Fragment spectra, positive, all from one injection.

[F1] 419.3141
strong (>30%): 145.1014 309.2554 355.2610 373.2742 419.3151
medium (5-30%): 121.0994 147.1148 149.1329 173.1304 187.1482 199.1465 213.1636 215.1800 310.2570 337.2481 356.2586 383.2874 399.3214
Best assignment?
Likely formula C26H42O4 ([M+H]+, ion C26H43O4+). Likely class: Steroids and steroid derivatives. Eluted at 8.1 min.
Candidates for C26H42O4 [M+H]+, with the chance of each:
- CCOC(=O)CCC(C)C1CCC2C3CCC4CC(O)CCC4(C)C3CC(=O)C12C (in silico): 10%
- other: 90%

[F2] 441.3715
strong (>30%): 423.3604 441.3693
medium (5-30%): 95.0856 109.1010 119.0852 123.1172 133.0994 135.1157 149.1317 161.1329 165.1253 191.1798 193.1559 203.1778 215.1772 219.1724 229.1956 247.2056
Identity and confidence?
The ion is C30H49O2+. Eluted at 8.1 min.

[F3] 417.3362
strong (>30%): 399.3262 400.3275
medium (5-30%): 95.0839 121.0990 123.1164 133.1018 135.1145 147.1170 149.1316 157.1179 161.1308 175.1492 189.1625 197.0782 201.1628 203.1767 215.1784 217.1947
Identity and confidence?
The ion is C27H45O3+. Likely class: Steroids and steroid derivatives. Eluted at 8.0 min.
Candidates, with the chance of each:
- 3beta,7beta-Dihydroxy-5beta-cholestan-26-oic acid, CC(CCCC(C)C1CCC2C3C(O)CC4CC(O)CCC4(C)C3CCC12C)C(=O)O as [M+H-H2O]+: 15%
- 3beta,12alpha-Dihydroxy-5beta-cholestan-26-oic acid, CC(CCCC(C)C1CCC2C3CCC4CC(O)CCC4(C)C3CC(O)C12C)C(=O)O as [M+H-H2O]+: 5%
- 3-hydroxy-5-cholestenoic acid, CC(CCCC(C)C1CCC2C3CC=C4CC(O)CCC4(C)C3CCC12C)C(=O)O as [M+H]+: 4%
- other: 76%

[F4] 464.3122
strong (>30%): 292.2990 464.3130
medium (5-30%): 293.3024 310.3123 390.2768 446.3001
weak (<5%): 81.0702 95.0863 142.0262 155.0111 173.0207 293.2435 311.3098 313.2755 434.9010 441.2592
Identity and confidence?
Likely formula C23H46NO6P ([M+H]+, ion C23H47NO6P+). Likely class: Glycerophospholipids. Eluted at 8.0 min.
Candidates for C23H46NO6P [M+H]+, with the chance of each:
- CCCCCC=CCC=CCCCCCCCCNCCOP(=O)(O)OCC(O)CO (in silico): 14%
- other: 86%

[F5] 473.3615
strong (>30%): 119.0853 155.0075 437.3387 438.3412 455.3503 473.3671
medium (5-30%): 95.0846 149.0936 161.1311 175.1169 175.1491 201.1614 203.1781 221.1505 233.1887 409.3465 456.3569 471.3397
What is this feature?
The ion is C30H49O4+. Eluted at 8.3 min.
Candidates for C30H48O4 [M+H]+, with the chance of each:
- Echinocystic acid, CC1(C)CCC2(C(=O)O)C(O)CC3(C)C(=CCC4C5(C)CCC(O)C(C)(C)C5CCC43C)C2C1: 26%
- oleanderolide, CC1(C)CCC23CCC4(C)C5(C)CCC6C(C)(C)C(O)CCC6(C)C5CC(O)C4(OC2=O)C3C1: 5%
- other: 69%

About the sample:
Source: Mus musculus
MS platform: maXis
Health: autism spectrum disorder model
Study: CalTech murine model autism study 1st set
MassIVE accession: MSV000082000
